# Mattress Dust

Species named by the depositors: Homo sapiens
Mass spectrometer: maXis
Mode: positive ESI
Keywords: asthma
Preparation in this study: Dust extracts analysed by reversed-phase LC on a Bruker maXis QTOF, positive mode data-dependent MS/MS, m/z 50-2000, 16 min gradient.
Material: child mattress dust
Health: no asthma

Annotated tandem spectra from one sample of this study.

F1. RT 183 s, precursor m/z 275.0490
{MZ 166.064 INT 2 | MZ 182.085 INT 2 | MZ 193.075 INT 5 <C13H9N2+ (piece *c1ccc2[nH]c(-c3ccccc3)nc2c1)> | MZ 194.084 INT 33 | MZ 195.090 INT 16 | MZ 196.094 INT 3 | MZ 209.071 INT 3 | MZ 210.079 INT 2 | MZ 211.086 INT 7 <C13H11N2O+> | MZ 226.073 INT 32 | MZ 227.078 INT 4 | MZ 275.049 INT 100 <precursor>}
Call: [M+H]+, C13H10N2O3S, O=S(=O)(O)c1ccc2[nH]c(-c3ccccc3)nc2c1, Ensulizole [level 2]. Belongs to Organoheterocyclic compounds / Benzimidazoles.

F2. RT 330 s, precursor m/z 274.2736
{MZ 134.118 INT 6 <C6H16NO2+> | MZ 184.207 INT 4 <C12H26N+> | MZ 186.222 INT 14 <C12H28N+> | MZ 274.273 INT 100 <precursor>}
Call: C16H36NO2+; most likely C16H36NO2 as [M]+. No structure assigned. (p = 0.96).
Ranked candidates for C16H36NO2 [M]+: decyl-[2-(2-hydroxyethoxy)ethyl]-dimethylazanium, CCCCCCCCCC[N+](C)(C)CCOCCO: 0.19; decyl-(2-hydroxy-3-methoxypropyl)-dimethylazanium, CCCCCCCCCC[N+](C)(C)CC(O)COC: 0.14; CCCCCCCCCC[N+](C)(C)CCC(O)CO (in silico): 0.04; other: 0.63

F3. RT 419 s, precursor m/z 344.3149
{MZ 91.053 INT 5 <C7H7+> | MZ 94.065 INT 5 <C6H8N+> | MZ 96.082 INT 6 <C6H10N+> | MZ 276.264 INT 10 | MZ 278.283 INT 25 <C19H36N+> | MZ 279.285 INT 6 | MZ 288.269 INT 19 | MZ 290.283 INT 17 <C20H36N+> | MZ 306.278 INT 27 | MZ 307.283 INT 5 | MZ 308.294 INT 100 <C20H38NO+> | MZ 309.296 INT 16}
Call: C20H42NO3+; most likely C20H41NO3 as [M+H]+. No structure assigned. (p = 0.99)

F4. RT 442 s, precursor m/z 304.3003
{MZ 91.054 INT 24 <C7H7+> | MZ 92.057 INT 4 | MZ 212.237 INT 99 <C14H30N+> | MZ 213.241 INT 16 | MZ 304.300 INT 100 <precursor>}
Call: Benzododecinium, CCCCCCCCCCCC[N+](C)(C)Cc1ccccc1 or a close isomer (C21H38N, [M]+). Class: Benzene and substituted derivatives. (p = 0.97).
Ranked candidates for C21H38N [M]+: Benzododecinium, CCCCCCCCCCCC[N+](C)(C)Cc1ccccc1: 0.97; other: 0.03

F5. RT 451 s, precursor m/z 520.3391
{MZ 104.106 INT 18 <C5H14NO+> | MZ 105.110 INT 4 | MZ 124.998 INT 13 | MZ 166.062 INT 6 <C5H13NO3P+> | MZ 184.073 INT 100 <C5H15NO4P+> | MZ 185.075 INT 10 | MZ 337.271 INT 5 <C21H37O3+> | MZ 502.328 INT 3 | MZ 520.337 INT 17 <precursor>}
Call: LPC 18:2, C26H50NO7P, [M+H]+; lysophosphatidylcholine by its class-specific fragments.

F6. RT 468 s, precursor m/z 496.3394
{MZ 104.106 INT 21 <C5H14NO+> | MZ 105.110 INT 3 | MZ 124.998 INT 7 <C2H6O4P+> | MZ 184.073 INT 100 <C5H15NO4P+> | MZ 185.076 INT 11 | MZ 236.151 INT 3 | MZ 313.273 INT 5 <C19H37O3+> | MZ 314.281 INT 4 | MZ 448.148 INT 3 | MZ 478.327 INT 5 <C24H49NO6P+> | MZ 496.338 INT 17 <precursor>}
Call: Lipid: LPC 16:0 (C24H50NO7P, [M+H]+).

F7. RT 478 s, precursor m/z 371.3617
{MZ 283.263 INT 100 <C18H35O2+> | MZ 284.266 INT 18 | MZ 310.310 INT 30 <C20H40NO+> | MZ 311.313 INT 4}
Call: C22H47N2O2+; most likely C22H46N2O2 as [M+H]+. No structure assigned. (p = 0.90).
Ranked candidates for C22H46N2O2 [M+H]+: N-[2-(2-hydroxyethylamino)ethyl]octadecanamide, CCCCCCCCCCCCCCCCCC(=O)NCCNCCO: 0.30; N-(2-aminoethyl)-N-(2-hydroxyethyl)octadecanamide, CCCCCCCCCCCCCCCCCC(=O)N(CCN)CCO: 0.03; other: 0.67

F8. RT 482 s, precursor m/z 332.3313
{MZ 91.055 INT 16 <C7H7+> | MZ 92.058 INT 3 | MZ 240.268 INT 87 <C16H34N+> | MZ 241.272 INT 14 | MZ 286.217 INT 3 | MZ 314.210 INT 5 | MZ 332.331 INT 100 <precursor>}
Call: Benzyl-dimethyl-tetradecylammonium, CCCCCCCCCCCCCC[N+](C)(C)Cc1ccccc1 or a close isomer (C23H42N, [M]+). Class: Benzene and substituted derivatives. (p = 0.97).
Ranked candidates for C23H42N [M]+: Benzyl-dimethyl-tetradecylammonium, CCCCCCCCCCCCCC[N+](C)(C)Cc1ccccc1: 0.97; other: 0.03

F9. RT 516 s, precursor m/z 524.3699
{MZ 104.108 INT 21 <C5H14NO+> | MZ 125.000 INT 5 <C2H6O4P+> | MZ 184.073 INT 100 <C5H15NO4P+> | MZ 185.074 INT 12 | MZ 258.110 INT 6 | MZ 341.300 INT 7 | MZ 506.359 INT 6 <C26H53NO6P+> | MZ 524.372 INT 18 <precursor>}
Call: Lipid: LPC 18:0 (C26H54NO7P, [M+H]+).

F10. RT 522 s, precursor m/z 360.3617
{MZ 91.054 INT 13 <C7H7+> | MZ 268.299 INT 100 <C18H38N+> | MZ 269.303 INT 18 | MZ 340.358 INT 7 | MZ 360.362 INT 100 <precursor>}
Call: Cetalkonium, CCCCCCCCCCCCCCCC[N+](C)(C)Cc1ccccc1 or a close isomer (C25H46N, [M]+). Class: Benzene and substituted derivatives. (p = 0.97).
Ranked candidates for C25H46N [M]+: Cetalkonium, CCCCCCCCCCCCCCCC[N+](C)(C)Cc1ccccc1: 0.97; other: 0.03

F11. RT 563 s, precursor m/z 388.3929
{MZ 91.054 INT 11 <C7H7+> | MZ 296.331 INT 55 <C20H42N+> | MZ 297.332 INT 14 | MZ 298.338 INT 4 | MZ 338.378 INT 9 <C23H48N+> | MZ 350.376 INT 4 <C24H48N+> | MZ 368.387 INT 16 | MZ 369.389 INT 6 | MZ 388.393 INT 100 <precursor>}
Call: N-Benzyldimethylstearyl ammonium, CCCCCCCCCCCCCCCCCC[N+](C)(C)Cc1ccccc1 or a close isomer (C27H50N, [M]+). Class: Benzene and substituted derivatives. (p = 0.99).
Ranked candidates for C27H50N [M]+: N-Benzyldimethylstearyl ammonium, CCCCCCCCCCCCCCCCCC[N+](C)(C)Cc1ccccc1: 0.99; other: 0.01

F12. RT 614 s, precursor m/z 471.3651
{MZ 251.045 INT 3 | MZ 283.262 INT 57 <C18H35O2+> | MZ 284.265 INT 27 | MZ 285.270 INT 5 | MZ 468.476 INT 13 | MZ 469.479 INT 10 | MZ 471.366 INT 100 <precursor>}
Call: C25H52NaO6+; most likely C25H52O6 as [M+Na]+. No structure assigned. Class: Organooxygen compounds. Another ion of the same compound would help confirm this. (p = 0.90)

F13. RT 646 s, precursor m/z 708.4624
{MZ 133.085 INT 7 | MZ 166.088 INT 8 <C9H12NO2+> | MZ 177.110 INT 6 | MZ 184.073 INT 6 <C5H15NO4P+> | MZ 188.103 INT 5 | MZ 309.279 INT 13 <C20H37O2+> | MZ 311.299 INT 6 | MZ 323.259 INT 10 <C20H35O3+> | MZ 706.594 INT 7 | MZ 708.461 INT 100 <precursor>}
Call: Level 4: C39H67NO8P+.

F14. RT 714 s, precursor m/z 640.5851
{MZ 255.231 INT 10 <C16H31O2+> | MZ 283.263 INT 100 <C18H35O2+> | MZ 284.266 INT 23 | MZ 285.268 INT 3 | MZ 311.294 INT 10 <C20H39O2+> | MZ 312.297 INT 5 | MZ 640.586 INT 18 <precursor>}
Call: Tentative composition C39H78NO5+.
